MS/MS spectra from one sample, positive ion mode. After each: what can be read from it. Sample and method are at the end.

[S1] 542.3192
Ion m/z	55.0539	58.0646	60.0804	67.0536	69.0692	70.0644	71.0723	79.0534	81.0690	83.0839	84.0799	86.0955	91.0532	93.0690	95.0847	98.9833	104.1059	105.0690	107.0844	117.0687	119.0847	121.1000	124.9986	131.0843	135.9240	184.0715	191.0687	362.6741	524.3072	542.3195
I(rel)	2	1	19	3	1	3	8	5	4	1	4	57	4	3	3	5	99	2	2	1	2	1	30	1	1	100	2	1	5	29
assignment	-	C3H8N+	C3H10N+	-	-	-	-	-	-	-	-	C5H12N+	-	-	-	-	C5H14NO+	-	-	-	-	-	C2H6O4P+	-	-	C5H15NO4P+	-	-	C28H47NO6P+ (H2O lost)	C28H49NO7P+ (precursor)
Interpretation: Level 3: C28H48NO7P | [M+H]+ | LPC 20:5 or isomer. Compound class: lysophosphatidylcholine. Retention time: 413 s.

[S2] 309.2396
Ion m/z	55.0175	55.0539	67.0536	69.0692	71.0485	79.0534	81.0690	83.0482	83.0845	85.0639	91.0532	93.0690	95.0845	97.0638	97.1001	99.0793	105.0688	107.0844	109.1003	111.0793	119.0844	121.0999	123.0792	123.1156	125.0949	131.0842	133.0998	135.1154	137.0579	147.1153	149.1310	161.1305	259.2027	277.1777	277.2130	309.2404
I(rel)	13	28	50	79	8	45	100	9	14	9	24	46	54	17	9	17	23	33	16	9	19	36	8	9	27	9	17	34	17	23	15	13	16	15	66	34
assignment	C3H3O+	C4H7+	C5H7+	C5H9+	C4H7O+	C6H7+	C6H9+	C5H7O+	C6H11+	C5H9O+	C7H7+	C7H9+	C7H11+	C6H9O+	C7H13+	C6H11O+	C8H9+	C8H11+	C8H13+	C7H11O+ (C12H22O2 lost)	C9H11+ (C10H22O3 lost)	C9H13+ (C10H20O3 lost)	C8H11O+ (C11H22O2 lost)	C9H15+ (C10H18O3 lost)	C8H13O+ (C11H20O2 lost)	C10H11+ (C9H22O3 lost)	C10H13+ (C9H20O3 lost)	C10H15+ (C9H18O3 lost)	C8H9O2+ (C11H24O lost)	C11H15+ (C8H18O3 lost)	C11H17+ (C8H16O3 lost)	-	C18H27O+ (CH6O2 lost)	-	C18H29O2+ (CH4O lost)	C19H33O3+ (precursor)
Interpretation: Composition C19H33O3+; not identified further. Retention time: 412 s.

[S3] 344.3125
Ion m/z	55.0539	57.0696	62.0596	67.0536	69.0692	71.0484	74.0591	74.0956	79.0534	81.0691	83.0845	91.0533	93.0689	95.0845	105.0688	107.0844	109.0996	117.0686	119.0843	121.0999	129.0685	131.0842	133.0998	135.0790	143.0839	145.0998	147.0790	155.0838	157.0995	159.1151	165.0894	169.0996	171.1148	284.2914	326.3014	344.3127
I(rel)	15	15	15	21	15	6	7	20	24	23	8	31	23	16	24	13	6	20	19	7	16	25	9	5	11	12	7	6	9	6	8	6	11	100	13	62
assignment	C4H7+	C4H9+	C2H8NO+	C5H7+	C5H9+	C4H7O+	C3H8NO+	C4H12N+	C6H7+	C6H9+	C6H11+	C7H7+	C7H9+	C7H11+	C8H9+	C8H11+	C8H13+	C9H9+	C9H11+	C9H13+	-	C10H11+	C10H13+	C9H11O+	-	C11H13+ (C9H29NO3 lost)	-	-	-	C12H15+ (C8H27NO3 lost)	-	-	-	C18H38NO+ (C2H4O2 lost)	-	C20H42NO3+ (precursor)
Interpretation: Likely formula C20H41NO3 ([M+H]+, ion C20H42NO3+). Retention time: 405 s.

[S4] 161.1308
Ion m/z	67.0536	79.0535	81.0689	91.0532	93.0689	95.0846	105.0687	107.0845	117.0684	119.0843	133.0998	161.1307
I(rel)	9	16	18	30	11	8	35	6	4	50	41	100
assignment	C5H7+ (C7H10 lost)	C6H7+ (C6H10 lost)	C6H9+ (C6H8 lost)	C7H7+ (C5H10 lost)	C7H9+ (C5H8 lost)	C7H11+ (C5H6 lost)	C8H9+ (C4H8 lost)	C8H11+ (C4H6 lost)	C9H9+ (C3H8 lost)	C9H11+ (C3H6 lost)	C10H13+ (C2H4 lost)	C12H17+ (precursor)
Interpretation: Composition C12H17+; not identified further. Retention time: 425 s.

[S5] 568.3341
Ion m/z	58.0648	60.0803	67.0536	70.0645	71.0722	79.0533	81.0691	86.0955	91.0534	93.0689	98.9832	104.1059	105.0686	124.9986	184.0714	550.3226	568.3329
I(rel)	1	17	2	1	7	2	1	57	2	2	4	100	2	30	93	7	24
assignment	C3H8N+	C3H10N+	-	-	-	-	-	C5H12N+	-	-	-	C5H14NO+	-	C2H6O4P+	C5H15NO4P+	C30H49NO6P+ (H2O lost)	C30H51NO7P+ (precursor)
Interpretation: LPC 22:6, C30H50NO7P, [M+H]+ (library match). Class: lysophosphatidylcholine. Retention time: 429 s.

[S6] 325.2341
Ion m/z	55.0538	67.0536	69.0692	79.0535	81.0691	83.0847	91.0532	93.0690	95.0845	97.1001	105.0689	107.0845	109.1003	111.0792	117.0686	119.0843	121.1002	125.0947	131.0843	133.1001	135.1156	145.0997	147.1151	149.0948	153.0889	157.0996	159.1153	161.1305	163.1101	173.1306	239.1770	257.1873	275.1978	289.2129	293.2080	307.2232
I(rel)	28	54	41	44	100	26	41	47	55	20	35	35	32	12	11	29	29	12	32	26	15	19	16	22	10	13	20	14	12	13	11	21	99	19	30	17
assignment	C4H7+	C5H7+	C5H9+	C6H7+	C6H9+	C6H11+	C7H7+	C7H9+	C7H11+	C7H13+	C8H9+	C8H11+	C8H13+	C7H11O+	C9H9+	C9H11+	C9H13+	C8H13O+	C10H11+ (C9H22O4 lost)	C10H13+ (C9H20O4 lost)	C10H15+ (C9H18O4 lost)	C11H13+ (C8H20O4 lost)	C11H15+ (C8H18O4 lost)	C10H13O+ (C9H20O3 lost)	-	C12H13+ (C7H20O4 lost)	C12H15+ (C7H18O4 lost)	-	C11H15O+ (C8H18O3 lost)	C13H17+ (C6H16O4 lost)	C18H23+ (CH10O4 lost)	C18H25O+ (CH8O3 lost)	C18H27O2+ (CH6O2 lost)	C19H29O2+ (2 H2O lost)	C18H29O3+ (CH4O lost)	C19H31O3+ (H2O lost)
Interpretation: Best ion formula, uncertain: C19H33O4+. Another ion of the same compound would help confirm this. Retention time: 413 s.

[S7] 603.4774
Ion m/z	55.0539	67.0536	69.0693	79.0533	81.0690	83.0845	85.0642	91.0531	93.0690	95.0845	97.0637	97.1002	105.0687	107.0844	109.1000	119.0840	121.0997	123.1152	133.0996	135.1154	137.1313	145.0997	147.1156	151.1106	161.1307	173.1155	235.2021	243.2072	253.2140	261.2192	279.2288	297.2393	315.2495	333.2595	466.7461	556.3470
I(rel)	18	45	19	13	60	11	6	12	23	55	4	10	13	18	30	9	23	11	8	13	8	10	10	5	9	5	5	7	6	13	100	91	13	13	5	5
assignment	C4H7+	C5H7+	C5H9+	C6H7+	C6H9+	C6H11+	C5H9O+	C7H7+	C7H9+	C7H11+	C6H9O+	C7H13+	C8H9+	C8H11+	C8H13+	C9H11+	C9H13+	C9H15+	C10H13+	C10H15+	C10H17+	C11H13+	C11H15+	C10H15O+	C12H17+	C9H17O3+	-	-	C16H29O2+	C18H29O+	C18H31O2+	C18H33O3+	C18H35O4+	C18H37O5+	-	-
Interpretation: Likely formula C34H66O8 ([M+H]+, ion C34H67O8+). Class: Fatty Acyls. Retention time: 418 s.

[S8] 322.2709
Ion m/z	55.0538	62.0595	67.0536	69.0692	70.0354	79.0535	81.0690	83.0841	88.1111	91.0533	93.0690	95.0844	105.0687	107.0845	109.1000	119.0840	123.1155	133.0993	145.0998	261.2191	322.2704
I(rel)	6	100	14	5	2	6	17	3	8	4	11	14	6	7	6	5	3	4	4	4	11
assignment	C4H7+	C2H8NO+	C5H7+	C5H9+	-	C6H7+	C6H9+	-	C5H14N+	-	C7H9+	C7H11+	C8H9+	C8H11+	C8H13+	C9H11+	-	-	-	-	C20H36NO2+ (precursor)
Interpretation: Composition C20H36NO2+; not identified further. Class: Organonitrogen compounds. Retention time: 451 s.

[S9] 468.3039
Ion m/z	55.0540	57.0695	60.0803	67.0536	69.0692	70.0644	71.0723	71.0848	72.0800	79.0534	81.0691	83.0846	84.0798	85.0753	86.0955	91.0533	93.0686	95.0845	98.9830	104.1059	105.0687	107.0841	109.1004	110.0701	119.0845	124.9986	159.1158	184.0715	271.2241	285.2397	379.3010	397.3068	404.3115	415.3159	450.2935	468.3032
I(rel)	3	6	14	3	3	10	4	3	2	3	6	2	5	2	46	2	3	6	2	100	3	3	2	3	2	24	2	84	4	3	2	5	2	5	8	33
assignment	-	C4H9+	C3H10N+	C5H7+	C5H9+	C4H8N+	-	C5H11+	-	-	-	-	-	-	C5H12N+	-	-	C7H11+	H4O4P+	C5H14NO+	-	-	-	-	-	C2H6O4P+	-	C5H15NO4P+	-	C17H33O3+ (C5H14NO4P lost)	-	-	-	-	C22H45NO6P+ (H2O lost)	C22H47NO7P+ (precursor)
Interpretation: LPC 14:0, C22H47NO7P, [M]+ (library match). Class: lysophosphatidylcholine. Retention time: 411 s.

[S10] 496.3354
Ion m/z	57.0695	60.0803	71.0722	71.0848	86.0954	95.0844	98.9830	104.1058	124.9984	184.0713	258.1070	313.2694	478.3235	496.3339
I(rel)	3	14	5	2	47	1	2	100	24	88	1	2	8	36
assignment	C4H9+	C3H10N+	-	C5H11+	C5H12N+	C7H11+	H4O4P+	C5H14NO+	C2H6O4P+	C5H15NO4P+	-	-	C24H49NO6P+ (H2O lost)	C24H51NO7P+ (precursor)
Interpretation: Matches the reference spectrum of LPC 16:0: C24H51NO7P, ion [M]+. The spectrum gives chain length, not branching or attachment site. Belongs to lysophosphatidylcholine. Retention time: 447 s.

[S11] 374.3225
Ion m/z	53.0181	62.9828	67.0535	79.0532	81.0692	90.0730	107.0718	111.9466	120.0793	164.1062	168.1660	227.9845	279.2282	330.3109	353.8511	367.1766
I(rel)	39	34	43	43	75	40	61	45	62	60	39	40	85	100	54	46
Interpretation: Unassigned. Retention time: 423 s.

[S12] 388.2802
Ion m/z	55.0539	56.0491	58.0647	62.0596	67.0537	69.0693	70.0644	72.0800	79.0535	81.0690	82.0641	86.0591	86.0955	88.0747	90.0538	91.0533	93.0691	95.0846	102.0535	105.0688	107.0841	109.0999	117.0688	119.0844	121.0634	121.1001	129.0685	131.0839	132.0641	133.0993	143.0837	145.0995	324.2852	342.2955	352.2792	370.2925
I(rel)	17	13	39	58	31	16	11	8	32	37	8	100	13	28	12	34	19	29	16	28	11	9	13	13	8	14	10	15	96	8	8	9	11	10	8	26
assignment	C4H7+	C3H6N+	C3H8N+	C2H8NO+	C5H7+	C5H9+	C4H8N+	C4H10N+	C6H7+	C6H9+	C5H8N+	C4H8NO+	C5H12N+	C4H10NO+	C3H8NO2+	C7H7+	C7H9+	C7H11+	C4H8NO2+	C8H9+	C8H11+	C8H13+	C9H9+	C9H11+	C8H9O+	C9H13+	C10H9+	C10H11+	C5H10NO3+	C10H13+	C11H11+	C11H13+	-	-	-	-
Interpretation: Composition C24H38NO3+; not identified further. Retention time: 403 s.

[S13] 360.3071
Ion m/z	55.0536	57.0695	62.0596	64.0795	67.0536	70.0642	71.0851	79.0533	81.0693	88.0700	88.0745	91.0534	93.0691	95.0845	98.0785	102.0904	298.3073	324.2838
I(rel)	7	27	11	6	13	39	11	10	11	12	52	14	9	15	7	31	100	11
assignment	C4H7+	C4H9+	-	-	C5H7+	-	C5H11+	C6H7+	C6H9+	-	-	C7H7+	C7H9+	C7H11+	-	-	C19H40NO+ (CH2O3 lost)	-
Interpretation: Composition C20H42NO4+; not identified further. Retention time: 393 s.

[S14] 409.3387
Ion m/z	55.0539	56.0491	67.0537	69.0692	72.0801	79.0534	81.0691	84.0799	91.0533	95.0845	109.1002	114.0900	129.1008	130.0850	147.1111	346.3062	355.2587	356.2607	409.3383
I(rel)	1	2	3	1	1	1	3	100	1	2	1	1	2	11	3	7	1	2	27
assignment	-	-	-	-	-	-	-	C5H10N+	-	-	-	-	-	C6H12NO2+	-	C23H40NO+ (CH5NO2 lost)	-	-	C24H45N2O3+ (precursor)
Interpretation: Likely formula C24H44N2O3 ([M+H]+, ion C24H45N2O3+). Class: Carboxylic acids and derivatives. Retention time: 408 s.

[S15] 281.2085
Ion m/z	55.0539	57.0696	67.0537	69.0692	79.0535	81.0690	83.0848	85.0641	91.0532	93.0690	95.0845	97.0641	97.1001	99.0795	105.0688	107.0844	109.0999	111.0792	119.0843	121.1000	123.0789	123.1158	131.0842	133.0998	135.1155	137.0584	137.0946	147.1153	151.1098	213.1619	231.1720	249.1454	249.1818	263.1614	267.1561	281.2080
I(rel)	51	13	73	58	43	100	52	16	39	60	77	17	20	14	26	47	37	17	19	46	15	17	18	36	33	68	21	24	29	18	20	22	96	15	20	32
assignment	C4H7+	C4H9+	C5H7+	C5H9+	C6H7+	C6H9+	C6H11+ (C11H18O3 lost)	C5H9O+ (C12H20O2 lost)	C7H7+ (C10H22O3 lost)	C7H9+ (C10H20O3 lost)	C7H11+ (C10H18O3 lost)	C6H9O+ (C11H20O2 lost)	C7H13+ (C10H16O3 lost)	C6H11O+ (C11H18O2 lost)	C8H9+ (C9H20O3 lost)	C8H11+ (C9H18O3 lost)	C8H13+ (C9H16O3 lost)	C7H11O+ (C10H18O2 lost)	C9H11+ (C8H18O3 lost)	C9H13+ (C8H16O3 lost)	C8H11O+ (C9H18O2 lost)	C9H15+ (C8H14O3 lost)	C10H11+ (C7H18O3 lost)	C10H13+ (C7H16O3 lost)	C10H15+ (C7H14O3 lost)	C8H9O2+ (C9H20O lost)	C9H13O+ (C8H16O2 lost)	C11H15+ (C6H14O3 lost)	C10H15O+ (C7H14O2 lost)	C16H21+ (CH8O3 lost)	C16H23O+ (CH6O2 lost)	-	-	-	-	C17H29O3+ (precursor)
Interpretation: Composition C17H29O3+; not identified further. Retention time: 417 s.

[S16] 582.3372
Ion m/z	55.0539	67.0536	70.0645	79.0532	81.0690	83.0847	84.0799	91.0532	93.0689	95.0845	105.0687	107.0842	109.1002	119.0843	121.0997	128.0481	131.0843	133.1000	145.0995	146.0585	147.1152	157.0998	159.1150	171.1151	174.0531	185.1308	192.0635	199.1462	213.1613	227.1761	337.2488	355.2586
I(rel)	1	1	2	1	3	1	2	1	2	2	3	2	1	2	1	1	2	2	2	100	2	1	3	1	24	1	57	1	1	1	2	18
assignment	-	-	-	-	-	-	-	-	-	-	-	-	-	-	-	-	-	-	-	C9H8NO+	-	-	-	-	C10H8NO2+	-	-	-	-	-	-	-
Interpretation: Likely formula C34H47NO7 ([M+H]+, ion C34H48NO7+). Class: Steroids and steroid derivatives. Retention time: 406 s.
Candidates for C34H47NO7 [M+H]+, with the chance of each: CC(CCC(=O)O)C1CCC2C3C(O)CC4CC(OC(=O)CC5C(=O)Nc6ccccc65)CCC4(C)C3CC(O)C12C (in silico): 0.17; not listed: 0.83

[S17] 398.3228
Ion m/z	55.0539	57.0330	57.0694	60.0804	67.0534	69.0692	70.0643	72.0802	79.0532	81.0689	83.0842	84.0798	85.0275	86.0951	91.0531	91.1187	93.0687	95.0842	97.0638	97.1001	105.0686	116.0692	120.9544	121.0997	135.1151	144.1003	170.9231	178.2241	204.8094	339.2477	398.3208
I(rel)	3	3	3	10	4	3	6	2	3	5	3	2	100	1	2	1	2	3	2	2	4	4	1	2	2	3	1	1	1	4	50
assignment	-	-	-	C3H10N+	-	-	C4H8N+	-	-	C6H9+	-	-	C4H5O2+	-	-	-	-	-	-	-	-	C5H10NO2+	-	-	-	-	-	-	-	-	-
Interpretation: Composition C23H44NO4+; not identified further. Class: Fatty Acyls. Retention time: 400 s.

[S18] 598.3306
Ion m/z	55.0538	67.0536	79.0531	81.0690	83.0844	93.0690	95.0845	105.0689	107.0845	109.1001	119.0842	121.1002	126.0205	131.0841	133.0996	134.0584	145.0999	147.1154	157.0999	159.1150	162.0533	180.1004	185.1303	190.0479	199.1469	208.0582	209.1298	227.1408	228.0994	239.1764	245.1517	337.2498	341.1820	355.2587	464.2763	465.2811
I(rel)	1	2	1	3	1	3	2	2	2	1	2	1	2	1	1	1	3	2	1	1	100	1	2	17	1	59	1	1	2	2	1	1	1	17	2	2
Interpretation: Unassigned. Retention time: 390 s.

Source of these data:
Organism or sample type: Mus musculus
Acquired on: Q Exactive
Sample: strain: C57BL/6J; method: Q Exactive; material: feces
Study: Hyperglycemic Gut Antibiotic Resilience
Tags: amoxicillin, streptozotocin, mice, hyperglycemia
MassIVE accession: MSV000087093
